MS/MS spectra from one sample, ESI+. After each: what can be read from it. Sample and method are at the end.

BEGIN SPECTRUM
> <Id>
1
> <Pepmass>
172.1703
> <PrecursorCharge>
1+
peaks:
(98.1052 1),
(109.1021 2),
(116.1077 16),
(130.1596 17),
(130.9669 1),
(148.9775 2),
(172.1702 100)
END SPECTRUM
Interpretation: Ion C10H22NO+, likely [M+H]+ of C10H21NO; structure open. Estimated probability 0.98. RT = 354 s.
Peak assignments: 109.1021: C8H13+; 116.1077: C6H14NO+; 130.1596: C8H20N+; 172.1702: C10H22NO+ precursor
Chance of each structure for C10H21NO [M+H]+: N,N-Dibutylacetamide, CCCCN(CCCC)C(C)=O: 0.17; something else: 0.83

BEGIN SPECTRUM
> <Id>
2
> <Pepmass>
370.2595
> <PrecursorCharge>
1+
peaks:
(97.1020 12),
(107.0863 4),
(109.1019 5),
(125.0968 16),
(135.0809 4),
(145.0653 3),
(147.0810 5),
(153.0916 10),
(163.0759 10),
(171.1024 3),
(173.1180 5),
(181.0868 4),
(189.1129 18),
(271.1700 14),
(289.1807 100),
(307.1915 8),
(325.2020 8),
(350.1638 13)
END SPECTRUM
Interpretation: Ion C20H36NO5+, likely [M+NH4]+ of C20H32O5; structure open. Estimated probability 0.93. RT = 354 s.
Peak assignments: 97.1020: C7H13+; 109.1019: C8H13+; 125.0968: C8H13O+; 135.0809: C9H11O+; 147.0810: C10H11O+; 153.0916: C9H13O2+; 163.0759: C10H11O2+; 173.1180: C9H17O3+; 181.0868: C10H13O3+; 189.1129: C9H17O4+; 271.1700: C18H23O2+; 289.1807: C18H25O3+; 307.1915: C18H27O4+; 325.2020: C18H29O5+

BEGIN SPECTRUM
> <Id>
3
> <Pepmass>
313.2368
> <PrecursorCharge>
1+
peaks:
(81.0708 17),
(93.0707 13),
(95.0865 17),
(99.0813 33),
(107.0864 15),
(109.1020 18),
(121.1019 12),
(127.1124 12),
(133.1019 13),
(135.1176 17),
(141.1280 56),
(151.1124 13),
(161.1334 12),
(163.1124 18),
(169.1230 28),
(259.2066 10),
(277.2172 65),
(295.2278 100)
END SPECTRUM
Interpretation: Ion formula C18H33O4+; adduct and structure open. Estimated probability 1.00. RT = 355 s.
Peak assignments: 81.0708: C6H9+; 93.0707: C7H9+; 95.0865: C7H11+; 99.0813: C6H11O+; 107.0864: C8H11+; 109.1020: C8H13+; 121.1019: C9H13+; 127.1124: C8H15O+; 133.1019: C10H13+; 135.1176: C10H15+; 141.1280: C9H17O+; 151.1124: C10H15O+; 161.1334: C12H17+; 163.1124: C11H15O+; 169.1230: C10H17O2+; 259.2066: C18H27O+; 277.2172: C18H29O2+; 295.2278: C18H31O3+

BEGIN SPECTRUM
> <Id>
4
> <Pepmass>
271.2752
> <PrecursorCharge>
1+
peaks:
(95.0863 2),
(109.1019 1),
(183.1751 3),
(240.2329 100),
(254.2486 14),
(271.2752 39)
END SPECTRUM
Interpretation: Ion C16H35N2O+, likely [M+H]+ of C16H34N2O; structure open. Estimated probability 1.00. RT = 356 s.
Peak assignments: 240.2329: C15H30NO+; 254.2486: C16H32NO+; 271.2752: C16H35N2O+ precursor
Chance of each structure for C16H34N2O [M+H]+: N-[3-(methylamino)propyl]dodecanamide, CCCCCCCCCCCC(=O)NCCCNC: 0.50; something else: 0.50

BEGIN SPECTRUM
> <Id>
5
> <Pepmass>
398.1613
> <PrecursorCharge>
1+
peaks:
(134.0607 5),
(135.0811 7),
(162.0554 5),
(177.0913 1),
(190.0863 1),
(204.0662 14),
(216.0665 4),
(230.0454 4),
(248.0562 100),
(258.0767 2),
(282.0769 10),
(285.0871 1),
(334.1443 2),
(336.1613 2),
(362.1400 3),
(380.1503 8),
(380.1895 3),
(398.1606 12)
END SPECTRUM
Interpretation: Ion formula probably C22H24NO6+. Estimated probability 0.81. RT = 357 s.
Peak assignments: 134.0607: C8H8NO+; 135.0811: C9H11O+; 162.0554: C9H8NO2+; 204.0662: C11H10NO3+; 248.0562: C12H10NO5+; 282.0769: C16H12NO4+; 380.1503: C22H22NO5+; 398.1606: C22H24NO6+ precursor

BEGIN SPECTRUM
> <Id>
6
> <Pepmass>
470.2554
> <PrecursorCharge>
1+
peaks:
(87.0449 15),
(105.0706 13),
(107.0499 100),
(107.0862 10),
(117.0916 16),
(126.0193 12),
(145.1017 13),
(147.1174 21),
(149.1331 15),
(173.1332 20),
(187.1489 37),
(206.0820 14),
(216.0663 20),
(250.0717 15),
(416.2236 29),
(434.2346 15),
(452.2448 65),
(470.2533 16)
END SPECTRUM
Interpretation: Ion formula C27H36NO6+; adduct and structure open. Estimated probability 0.98. RT = 357 s.
Peak assignments: 87.0449: C4H7O2+; 105.0706: C8H9+; 107.0499: C7H7O+; 107.0862: C8H11+; 117.0916: C6H13O2+; 126.0193: C5H4NO3+; 145.1017: C11H13+; 147.1174: C11H15+; 149.1331: C11H17+; 173.1332: C13H17+; 187.1489: C14H19+; 206.0820: C11H12NO3+; 216.0663: C12H10NO3+; 250.0717: C12H12NO5+; 416.2236: C27H30NO3+; 434.2346: C27H32NO4+; 452.2448: C27H34NO5+; 470.2533: C27H36NO6+ precursor

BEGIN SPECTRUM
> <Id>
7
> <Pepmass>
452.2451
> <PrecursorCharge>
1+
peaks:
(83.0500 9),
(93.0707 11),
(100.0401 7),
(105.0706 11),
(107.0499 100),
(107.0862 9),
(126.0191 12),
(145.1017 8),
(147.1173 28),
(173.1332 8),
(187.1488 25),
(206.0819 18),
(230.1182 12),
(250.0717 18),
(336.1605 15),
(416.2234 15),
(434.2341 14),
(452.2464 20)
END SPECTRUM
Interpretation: Ion formula C27H34NO5+; adduct and structure open. Estimated probability 1.00. Possibly an in-source product of scan 6. RT = 358 s.
Peak assignments: 83.0500: C5H7O+; 93.0707: C7H9+; 100.0401: C4H6NO2+; 105.0706: C8H9+; 107.0499: C7H7O+; 107.0862: C8H11+; 126.0191: C5H4NO3+; 145.1017: C11H13+; 147.1173: C11H15+; 173.1332: C13H17+; 187.1488: C14H19+; 206.0819: C11H12NO3+; 230.1182: C14H16NO2+; 250.0717: C12H12NO5+; 336.1605: C21H22NO3+; 416.2234: C27H30NO3+; 434.2341: C27H32NO4+; 452.2464: C27H34NO5+ precursor

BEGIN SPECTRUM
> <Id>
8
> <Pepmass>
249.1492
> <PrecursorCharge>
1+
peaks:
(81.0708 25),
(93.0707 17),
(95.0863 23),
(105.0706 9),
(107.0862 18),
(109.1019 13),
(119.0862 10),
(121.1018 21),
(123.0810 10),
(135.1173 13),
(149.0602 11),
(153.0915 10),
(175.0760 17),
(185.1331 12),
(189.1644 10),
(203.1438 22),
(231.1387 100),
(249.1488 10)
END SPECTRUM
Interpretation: Ion C15H21O3+, likely [M+H]+ of C15H20O3; structure open. Estimated probability 0.91. RT = 358 s.
Peak assignments: 81.0708: C6H9+; 93.0707: C7H9+; 95.0863: C7H11+; 105.0706: C8H9+; 107.0862: C8H11+; 109.1019: C8H13+; 119.0862: C9H11+; 121.1018: C9H13+; 123.0810: C8H11O+; 135.1173: C10H15+; 149.0602: C9H9O2+; 153.0915: C9H13O2+; 175.0760: C11H11O2+; 185.1331: C14H17+; 203.1438: C14H19O+; 231.1387: C15H19O2+; 249.1488: C15H21O3+ precursor

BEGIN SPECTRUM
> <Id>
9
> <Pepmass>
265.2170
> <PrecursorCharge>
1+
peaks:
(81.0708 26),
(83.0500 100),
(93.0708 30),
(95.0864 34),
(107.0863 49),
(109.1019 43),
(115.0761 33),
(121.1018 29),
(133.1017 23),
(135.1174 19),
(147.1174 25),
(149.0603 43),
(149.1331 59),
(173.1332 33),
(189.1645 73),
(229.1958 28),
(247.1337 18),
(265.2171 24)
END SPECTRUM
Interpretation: Ion formula C17H29O2+; adduct and structure open. Estimated probability 0.99. RT = 362 s.
Peak assignments: 81.0708: C6H9+; 83.0500: C5H7O+; 93.0708: C7H9+; 95.0864: C7H11+; 107.0863: C8H11+; 109.1019: C8H13+; 115.0761: C6H11O2+; 121.1018: C9H13+; 133.1017: C10H13+; 135.1174: C10H15+; 147.1174: C11H15+; 149.1331: C11H17+; 189.1645: C14H21+; 229.1958: C17H25+; 265.2171: C17H29O2+ precursor

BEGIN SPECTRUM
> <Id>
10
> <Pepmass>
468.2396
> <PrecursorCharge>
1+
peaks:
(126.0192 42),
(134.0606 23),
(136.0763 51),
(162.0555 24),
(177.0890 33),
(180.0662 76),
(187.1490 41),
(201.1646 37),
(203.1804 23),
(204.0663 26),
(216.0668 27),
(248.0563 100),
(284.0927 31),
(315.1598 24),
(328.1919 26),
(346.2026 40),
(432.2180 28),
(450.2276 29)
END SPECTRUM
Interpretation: Ion formula C27H34NO6+; adduct and structure open. Estimated probability 0.99. RT = 362 s.
Peak assignments: 126.0192: C5H4NO3+; 134.0606: C8H8NO+; 136.0763: C8H10NO+; 162.0555: C9H8NO2+; 180.0662: C9H10NO3+; 187.1490: C14H19+; 201.1646: C15H21+; 203.1804: C15H23+; 204.0663: C11H10NO3+; 216.0668: C12H10NO3+; 248.0563: C12H10NO5+; 284.0927: C16H14NO4+; 315.1598: C19H23O4+; 328.1919: C20H26NO3+; 346.2026: C20H28NO4+; 432.2180: C27H30NO4+

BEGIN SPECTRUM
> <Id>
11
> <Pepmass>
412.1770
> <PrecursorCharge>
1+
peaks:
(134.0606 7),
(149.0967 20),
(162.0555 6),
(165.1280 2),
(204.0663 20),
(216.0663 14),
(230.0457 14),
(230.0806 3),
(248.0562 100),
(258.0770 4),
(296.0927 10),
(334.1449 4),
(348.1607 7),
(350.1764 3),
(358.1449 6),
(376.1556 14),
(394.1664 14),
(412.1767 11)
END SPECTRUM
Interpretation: Ion formula C23H26NO6+; adduct and structure open. Estimated probability 1.00. RT = 363 s.
Peak assignments: 134.0606: C8H8NO+; 149.0967: C10H13O+; 162.0555: C9H8NO2+; 204.0663: C11H10NO3+; 216.0663: C12H10NO3+; 230.0457: C12H8NO4+; 248.0562: C12H10NO5+; 296.0927: C17H14NO4+; 348.1607: C22H22NO3+; 358.1449: C23H20NO3+; 376.1556: C23H22NO4+; 394.1664: C23H24NO5+; 412.1767: C23H26NO6+ precursor

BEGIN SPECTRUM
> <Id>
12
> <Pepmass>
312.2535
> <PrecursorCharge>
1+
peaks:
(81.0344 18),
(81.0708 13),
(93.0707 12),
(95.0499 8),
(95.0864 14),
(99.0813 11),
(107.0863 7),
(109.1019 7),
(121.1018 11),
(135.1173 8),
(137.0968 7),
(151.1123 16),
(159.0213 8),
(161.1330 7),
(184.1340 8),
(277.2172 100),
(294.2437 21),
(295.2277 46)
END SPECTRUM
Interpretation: Ion formula C18H34NO3+; adduct and structure open. Estimated probability 1.00. RT = 364 s.
Peak assignments: 81.0344: C5H5O+; 81.0708: C6H9+; 93.0707: C7H9+; 95.0499: C6H7O+; 95.0864: C7H11+; 99.0813: C6H11O+; 107.0863: C8H11+; 109.1019: C8H13+; 121.1018: C9H13+; 135.1173: C10H15+; 137.0968: C9H13O+; 151.1123: C10H15O+; 161.1330: C12H17+; 184.1340: C10H18NO2+; 277.2172: C18H29O2+; 294.2437: C18H32NO2+; 295.2277: C18H31O3+

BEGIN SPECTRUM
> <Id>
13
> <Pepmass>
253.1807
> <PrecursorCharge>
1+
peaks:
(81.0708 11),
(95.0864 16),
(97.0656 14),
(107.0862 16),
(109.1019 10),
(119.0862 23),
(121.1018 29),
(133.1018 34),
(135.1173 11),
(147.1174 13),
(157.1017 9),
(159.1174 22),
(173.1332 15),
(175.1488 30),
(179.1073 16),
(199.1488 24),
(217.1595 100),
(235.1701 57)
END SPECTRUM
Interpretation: Ion formula C15H25O3+; adduct and structure open. Estimated probability 1.00. RT = 365 s.
Peak assignments: 81.0708: C6H9+; 95.0864: C7H11+; 97.0656: C6H9O+; 107.0862: C8H11+; 109.1019: C8H13+; 119.0862: C9H11+; 121.1018: C9H13+; 133.1018: C10H13+; 135.1173: C10H15+; 147.1174: C11H15+; 157.1017: C12H13+; 159.1174: C12H15+; 173.1332: C13H17+; 175.1488: C13H19+; 179.1073: C11H15O2+; 199.1488: C15H19+; 217.1595: C15H21O+; 235.1701: C15H23O2+

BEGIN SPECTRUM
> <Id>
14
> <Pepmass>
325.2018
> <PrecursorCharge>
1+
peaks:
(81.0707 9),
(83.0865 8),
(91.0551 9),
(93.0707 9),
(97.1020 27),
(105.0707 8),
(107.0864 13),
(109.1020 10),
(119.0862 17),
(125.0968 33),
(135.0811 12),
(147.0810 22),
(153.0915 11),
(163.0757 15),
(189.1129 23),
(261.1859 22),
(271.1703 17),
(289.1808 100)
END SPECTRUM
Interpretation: Ion C18H29O5+, likely [M+H]+ of C18H28O5; structure open. Estimated probability 0.83. RT = 366 s.
Peak assignments: 81.0707: C6H9+; 83.0865: C6H11+; 91.0551: C7H7+; 93.0707: C7H9+; 97.1020: C7H13+; 105.0707: C8H9+; 107.0864: C8H11+; 109.1020: C8H13+; 119.0862: C9H11+; 125.0968: C8H13O+; 135.0811: C9H11O+; 147.0810: C10H11O+; 153.0915: C9H13O2+; 163.0757: C10H11O2+; 189.1129: C9H17O4+; 261.1859: C17H25O2+; 271.1703: C18H23O2+; 289.1808: C18H25O3+

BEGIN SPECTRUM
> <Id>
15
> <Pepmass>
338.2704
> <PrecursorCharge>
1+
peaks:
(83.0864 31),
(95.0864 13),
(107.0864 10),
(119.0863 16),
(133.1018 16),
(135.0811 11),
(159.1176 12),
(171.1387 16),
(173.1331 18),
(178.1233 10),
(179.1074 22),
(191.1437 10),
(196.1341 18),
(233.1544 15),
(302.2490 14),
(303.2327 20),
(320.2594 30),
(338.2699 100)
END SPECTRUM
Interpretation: Ion formula C20H36NO3+; adduct and structure open. Estimated probability 0.99. RT = 366 s.
Peak assignments: 83.0864: C6H11+; 95.0864: C7H11+; 107.0864: C8H11+; 119.0863: C9H11+; 133.1018: C10H13+; 135.0811: C9H11O+; 159.1176: C12H15+; 171.1387: C10H19O2+; 173.1331: C13H17+; 178.1233: C11H16NO+; 179.1074: C11H15O2+; 191.1437: C13H19O+; 196.1341: C11H18NO2+; 302.2490: C20H32NO+; 303.2327: C20H31O2+; 320.2594: C20H34NO2+; 338.2699: C20H36NO3+ precursor

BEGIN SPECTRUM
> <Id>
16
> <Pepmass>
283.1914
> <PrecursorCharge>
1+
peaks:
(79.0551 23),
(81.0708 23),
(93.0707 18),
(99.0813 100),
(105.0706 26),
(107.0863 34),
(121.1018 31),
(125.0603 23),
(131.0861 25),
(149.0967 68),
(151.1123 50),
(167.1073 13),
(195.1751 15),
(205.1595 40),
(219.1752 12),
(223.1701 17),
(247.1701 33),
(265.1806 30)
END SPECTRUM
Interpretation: Ion formula C16H27O4+; adduct and structure open. Estimated probability 1.00. RT = 366 s.
Peak assignments: 79.0551: C6H7+; 81.0708: C6H9+; 93.0707: C7H9+; 99.0813: C6H11O+; 105.0706: C8H9+; 107.0863: C8H11+; 121.1018: C9H13+; 125.0603: C7H9O2+; 131.0861: C10H11+; 149.0967: C10H13O+; 151.1123: C10H15O+; 167.1073: C10H15O2+; 195.1751: C13H23O+; 205.1595: C14H21O+; 219.1752: C15H23O+; 223.1701: C14H23O2+; 247.1701: C16H23O2+; 265.1806: C16H25O3+

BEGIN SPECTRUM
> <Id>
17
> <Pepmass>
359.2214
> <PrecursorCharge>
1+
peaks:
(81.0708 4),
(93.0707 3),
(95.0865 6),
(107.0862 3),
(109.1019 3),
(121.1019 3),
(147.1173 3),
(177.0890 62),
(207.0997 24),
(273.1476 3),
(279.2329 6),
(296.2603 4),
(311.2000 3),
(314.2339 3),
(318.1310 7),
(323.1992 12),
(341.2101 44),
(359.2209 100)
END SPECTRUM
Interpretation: Ion C20H32NaO4+, likely [M+Na]+ of C20H32O4; structure open. Estimated probability 0.94. RT = 367 s.
Peak assignments: 81.0708: C6H9+; 93.0707: C7H9+; 95.0865: C7H11+; 107.0862: C8H11+; 109.1019: C8H13+; 121.1019: C9H13+; 147.1173: C11H15+; 177.0890: C9H14NaO2+; 207.0997: C10H16NaO3+; 273.1476: C15H22NaO3+; 279.2329: C18H31O2+; 311.2000: C19H28NaO2+; 341.2101: C20H30NaO3+; 359.2209: C20H32NaO4+ precursor

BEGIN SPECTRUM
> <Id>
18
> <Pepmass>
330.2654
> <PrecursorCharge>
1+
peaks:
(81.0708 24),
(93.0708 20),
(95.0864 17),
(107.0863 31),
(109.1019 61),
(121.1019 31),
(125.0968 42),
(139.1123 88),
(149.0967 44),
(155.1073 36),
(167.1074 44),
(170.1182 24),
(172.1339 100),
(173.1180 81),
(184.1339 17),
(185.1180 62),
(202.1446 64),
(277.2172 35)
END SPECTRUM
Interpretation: Ion formula C18H36NO4+; adduct and structure open. Estimated probability 1.00. RT = 367 s.
Peak assignments: 81.0708: C6H9+; 93.0708: C7H9+; 95.0864: C7H11+; 107.0863: C8H11+; 109.1019: C8H13+; 121.1019: C9H13+; 125.0968: C8H13O+; 139.1123: C9H15O+; 149.0967: C10H13O+; 155.1073: C9H15O2+; 167.1074: C10H15O2+; 170.1182: C9H16NO2+; 172.1339: C9H18NO2+; 173.1180: C9H17O3+; 184.1339: C10H18NO2+; 185.1180: C10H17O3+; 202.1446: C10H20NO3+; 277.2172: C18H29O2+

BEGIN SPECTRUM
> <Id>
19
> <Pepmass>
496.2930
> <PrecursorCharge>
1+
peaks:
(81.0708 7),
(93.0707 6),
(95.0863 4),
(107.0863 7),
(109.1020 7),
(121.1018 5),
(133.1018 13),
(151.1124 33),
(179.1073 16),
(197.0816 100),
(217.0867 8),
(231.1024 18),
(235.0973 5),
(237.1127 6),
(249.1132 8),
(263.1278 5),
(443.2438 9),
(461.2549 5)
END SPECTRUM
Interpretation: Ion C26H42NO8+, likely [M+NH4]+ of C26H38O8; structure open. Estimated probability 0.99. RT = 370 s.
Peak assignments: 81.0708: C6H9+; 93.0707: C7H9+; 95.0863: C7H11+; 107.0863: C8H11+; 109.1020: C8H13+; 121.1018: C9H13+; 133.1018: C10H13+; 151.1124: C10H15O+; 179.1073: C11H15O2+; 197.0816: C10H13O4+; 217.0867: C13H13O3+; 231.1024: C14H15O3+; 235.0973: C13H15O4+; 237.1127: C13H17O4+; 249.1132: C14H17O4+; 443.2438: C26H35O6+; 461.2549: C26H37O7+

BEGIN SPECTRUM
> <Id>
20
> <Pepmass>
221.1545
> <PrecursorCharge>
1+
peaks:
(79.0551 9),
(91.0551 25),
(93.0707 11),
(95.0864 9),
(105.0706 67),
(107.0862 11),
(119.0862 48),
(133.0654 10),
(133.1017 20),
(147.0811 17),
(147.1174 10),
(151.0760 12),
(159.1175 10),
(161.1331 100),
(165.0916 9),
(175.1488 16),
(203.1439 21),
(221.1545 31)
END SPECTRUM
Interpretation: Ion formula C14H21O2+; adduct and structure open. Estimated probability 1.00. RT = 372 s.
Peak assignments: 79.0551: C6H7+; 91.0551: C7H7+; 93.0707: C7H9+; 95.0864: C7H11+; 105.0706: C8H9+; 107.0862: C8H11+; 119.0862: C9H11+; 133.0654: C9H9O+; 133.1017: C10H13+; 147.0811: C10H11O+; 147.1174: C11H15+; 151.0760: C9H11O2+; 159.1175: C12H15+; 161.1331: C12H17+; 165.0916: C10H13O2+; 175.1488: C13H19+; 203.1439: C14H19O+; 221.1545: C14H21O2+ precursor

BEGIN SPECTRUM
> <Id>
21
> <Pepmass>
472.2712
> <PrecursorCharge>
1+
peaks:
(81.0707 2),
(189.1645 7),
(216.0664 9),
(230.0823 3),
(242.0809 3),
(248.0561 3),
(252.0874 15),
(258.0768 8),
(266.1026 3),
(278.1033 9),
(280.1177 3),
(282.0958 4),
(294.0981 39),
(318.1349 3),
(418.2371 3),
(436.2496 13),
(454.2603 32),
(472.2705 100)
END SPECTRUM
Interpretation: Ion formula C27H38NO6+; adduct and structure open. Estimated probability 0.99. RT = 372 s.
Peak assignments: 81.0707: C6H9+; 189.1645: C14H21+; 216.0664: C12H10NO3+; 230.0823: C13H12NO3+; 248.0561: C12H10NO5+; 252.0874: C12H14NO5+; 258.0768: C14H12NO4+; 278.1033: C14H16NO5+; 294.0981: C14H16NO6+; 318.1349: C17H20NO5+; 436.2496: C27H34NO4+; 454.2603: C27H36NO5+; 472.2705: C27H38NO6+ precursor

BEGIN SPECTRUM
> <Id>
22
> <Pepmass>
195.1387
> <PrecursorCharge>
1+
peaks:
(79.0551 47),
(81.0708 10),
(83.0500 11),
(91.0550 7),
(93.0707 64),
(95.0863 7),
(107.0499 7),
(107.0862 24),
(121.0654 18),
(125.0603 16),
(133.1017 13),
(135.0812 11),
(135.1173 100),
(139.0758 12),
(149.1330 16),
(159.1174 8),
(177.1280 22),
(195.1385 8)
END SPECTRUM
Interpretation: Ion formula C12H19O2+; adduct and structure open. Estimated probability 1.00. RT = 373 s.
Peak assignments: 79.0551: C6H7+; 81.0708: C6H9+; 83.0500: C5H7O+; 91.0550: C7H7+; 93.0707: C7H9+; 95.0863: C7H11+; 107.0499: C7H7O+; 107.0862: C8H11+; 121.0654: C8H9O+; 125.0603: C7H9O2+; 133.1017: C10H13+; 135.0812: C9H11O+; 135.1173: C10H15+; 139.0758: C8H11O2+; 149.1330: C11H17+; 159.1174: C12H15+; 177.1280: C12H17O+; 195.1385: C12H19O2+ precursor

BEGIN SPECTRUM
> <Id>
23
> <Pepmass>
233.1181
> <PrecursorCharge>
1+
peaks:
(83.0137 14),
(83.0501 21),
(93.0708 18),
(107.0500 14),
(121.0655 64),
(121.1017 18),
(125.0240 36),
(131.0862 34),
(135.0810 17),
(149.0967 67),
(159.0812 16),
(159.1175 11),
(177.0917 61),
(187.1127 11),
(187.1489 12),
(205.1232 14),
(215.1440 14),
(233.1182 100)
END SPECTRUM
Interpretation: Ion formula C14H17O3+; adduct and structure open. Estimated probability 1.00. RT = 376 s.
Peak assignments: 83.0137: C4H3O2+; 83.0501: C5H7O+; 93.0708: C7H9+; 107.0500: C7H7O+; 121.0655: C8H9O+; 121.1017: C9H13+; 125.0240: C6H5O3+; 131.0862: C10H11+; 135.0810: C9H11O+; 149.0967: C10H13O+; 159.0812: C11H11O+; 159.1175: C12H15+; 177.0917: C11H13O2+; 187.1127: C13H15O+; 205.1232: C13H17O2+; 233.1182: C14H17O3+ precursor

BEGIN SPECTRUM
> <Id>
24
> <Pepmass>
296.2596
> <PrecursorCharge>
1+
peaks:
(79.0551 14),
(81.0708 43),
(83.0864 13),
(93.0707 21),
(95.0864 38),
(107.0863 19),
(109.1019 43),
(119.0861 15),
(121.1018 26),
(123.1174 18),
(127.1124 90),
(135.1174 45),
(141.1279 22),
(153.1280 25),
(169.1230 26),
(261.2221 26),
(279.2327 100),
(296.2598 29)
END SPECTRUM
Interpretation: Ion formula C18H34NO2+; adduct and structure open. Estimated probability 0.98. RT = 377 s.
Peak assignments: 79.0551: C6H7+; 81.0708: C6H9+; 83.0864: C6H11+; 93.0707: C7H9+; 95.0864: C7H11+; 107.0863: C8H11+; 109.1019: C8H13+; 119.0861: C9H11+; 121.1018: C9H13+; 123.1174: C9H15+; 127.1124: C8H15O+; 135.1174: C10H15+; 141.1279: C9H17O+; 153.1280: C10H17O+; 169.1230: C10H17O2+; 261.2221: C18H29O+; 279.2327: C18H31O2+; 296.2598: C18H34NO2+ precursor

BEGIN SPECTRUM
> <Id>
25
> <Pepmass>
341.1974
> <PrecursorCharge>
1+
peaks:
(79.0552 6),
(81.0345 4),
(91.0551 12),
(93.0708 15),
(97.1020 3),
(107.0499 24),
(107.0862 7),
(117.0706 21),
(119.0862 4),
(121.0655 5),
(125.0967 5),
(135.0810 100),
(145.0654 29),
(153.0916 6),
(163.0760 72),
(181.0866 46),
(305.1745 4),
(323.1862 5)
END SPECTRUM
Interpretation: Ion formula C18H29O6+; adduct and structure open. Estimated probability 1.00. RT = 378 s.
Peak assignments: 79.0552: C6H7+; 91.0551: C7H7+; 93.0708: C7H9+; 107.0499: C7H7O+; 107.0862: C8H11+; 117.0706: C9H9+; 121.0655: C8H9O+; 125.0967: C8H13O+; 135.0810: C9H11O+; 145.0654: C10H9O+; 153.0916: C9H13O2+; 163.0760: C10H11O2+; 181.0866: C10H13O3+; 323.1862: C18H27O5+

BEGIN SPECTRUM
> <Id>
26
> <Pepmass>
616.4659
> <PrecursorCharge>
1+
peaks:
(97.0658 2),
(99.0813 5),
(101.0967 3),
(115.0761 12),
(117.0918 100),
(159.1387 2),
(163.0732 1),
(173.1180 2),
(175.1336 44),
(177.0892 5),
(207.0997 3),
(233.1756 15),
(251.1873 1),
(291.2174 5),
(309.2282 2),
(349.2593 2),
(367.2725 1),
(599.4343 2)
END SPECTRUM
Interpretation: [M+NH4]+ of C30H62O11: PPG (10), CC(O)COC(C)COC(C)COC(C)COC(C)COC(C)COC(C)COC(C)COC(C)COC(C)CO, or an isomer much like it. Estimated probability 0.95. RT = 379 s.
Peak assignments: 99.0813: C6H11O+; 115.0761: C6H11O2+; 117.0918: C6H13O2+; 175.1336: C9H19O3+; 233.1756: C12H25O4+; 291.2174: C15H31O5+
Chance of each structure for C30H62O11 [M+NH4]+: PPG (10), CC(O)COC(C)COC(C)COC(C)COC(C)COC(C)COC(C)COC(C)COC(C)COC(C)CO: 0.48; CC(O)COC(C)COC(C)COC(C)COC(C)COCC(C)OCC(C)OCC(C)OCC(C)OCC(C)O: 0.10; something else: 0.42

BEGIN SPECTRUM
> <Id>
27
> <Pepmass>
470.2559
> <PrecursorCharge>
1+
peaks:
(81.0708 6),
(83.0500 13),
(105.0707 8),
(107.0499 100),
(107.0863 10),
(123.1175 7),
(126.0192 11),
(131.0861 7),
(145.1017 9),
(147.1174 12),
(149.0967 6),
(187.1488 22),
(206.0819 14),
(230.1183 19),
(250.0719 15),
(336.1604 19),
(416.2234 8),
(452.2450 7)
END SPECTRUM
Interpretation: Ion formula C27H36NO6+; adduct and structure open. Estimated probability 0.98. RT = 379 s.
Peak assignments: 81.0708: C6H9+; 83.0500: C5H7O+; 105.0707: C8H9+; 107.0499: C7H7O+; 107.0863: C8H11+; 123.1175: C9H15+; 126.0192: C5H4NO3+; 131.0861: C10H11+; 145.1017: C11H13+; 147.1174: C11H15+; 149.0967: C10H13O+; 187.1488: C14H19+; 206.0819: C11H12NO3+; 230.1183: C14H16NO2+; 250.0719: C12H12NO5+; 336.1604: C21H22NO3+; 416.2234: C27H30NO3+; 452.2450: C27H34NO5+

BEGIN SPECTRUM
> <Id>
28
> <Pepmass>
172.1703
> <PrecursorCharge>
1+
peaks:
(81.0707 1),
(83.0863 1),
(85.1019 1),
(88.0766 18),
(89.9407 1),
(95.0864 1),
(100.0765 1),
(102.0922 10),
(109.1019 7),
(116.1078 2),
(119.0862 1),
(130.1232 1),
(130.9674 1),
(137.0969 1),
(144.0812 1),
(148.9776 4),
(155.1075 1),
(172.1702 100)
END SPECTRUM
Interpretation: Ion C10H22NO+, likely [M+H]+ of C10H21NO; structure open. Estimated probability 0.97. RT = 379 s.
Peak assignments: 81.0707: C6H9+; 83.0863: C6H11+; 88.0766: C4H10NO+; 95.0864: C7H11+; 100.0765: C5H10NO+; 102.0922: C5H12NO+; 109.1019: C8H13+; 116.1078: C6H14NO+; 130.1232: C7H16NO+; 172.1702: C10H22NO+ precursor
Chance of each structure for C10H21NO [M+H]+: Decanamide, CCCCCCCCCC(N)=O: 0.20; something else: 0.80

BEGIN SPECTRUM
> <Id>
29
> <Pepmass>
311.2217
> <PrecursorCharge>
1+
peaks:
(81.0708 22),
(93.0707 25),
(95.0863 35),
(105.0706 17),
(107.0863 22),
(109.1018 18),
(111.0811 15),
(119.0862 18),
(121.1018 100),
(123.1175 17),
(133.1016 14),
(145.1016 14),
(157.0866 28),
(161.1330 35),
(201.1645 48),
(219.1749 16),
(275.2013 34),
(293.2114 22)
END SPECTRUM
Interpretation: Ion formula C18H31O4+; adduct and structure open. Estimated probability 1.00. RT = 379 s.
Peak assignments: 81.0708: C6H9+; 93.0707: C7H9+; 95.0863: C7H11+; 105.0706: C8H9+; 107.0863: C8H11+; 109.1018: C8H13+; 111.0811: C7H11O+; 119.0862: C9H11+; 121.1018: C9H13+; 123.1175: C9H15+; 133.1016: C10H13+; 145.1016: C11H13+; 157.0866: C8H13O3+; 161.1330: C12H17+; 201.1645: C15H21+; 219.1749: C15H23O+; 275.2013: C18H27O2+

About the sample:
Listed for the study as a whole: Epicoccum, Bacillus
MS platform: Q Exactive
Preparation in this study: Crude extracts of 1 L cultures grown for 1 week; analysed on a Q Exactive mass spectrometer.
Sample metadata: time: 1 week; material: crude extract of culture; setting: light
Project: Florida Citrus Strains crude extracts - 02212020
Repository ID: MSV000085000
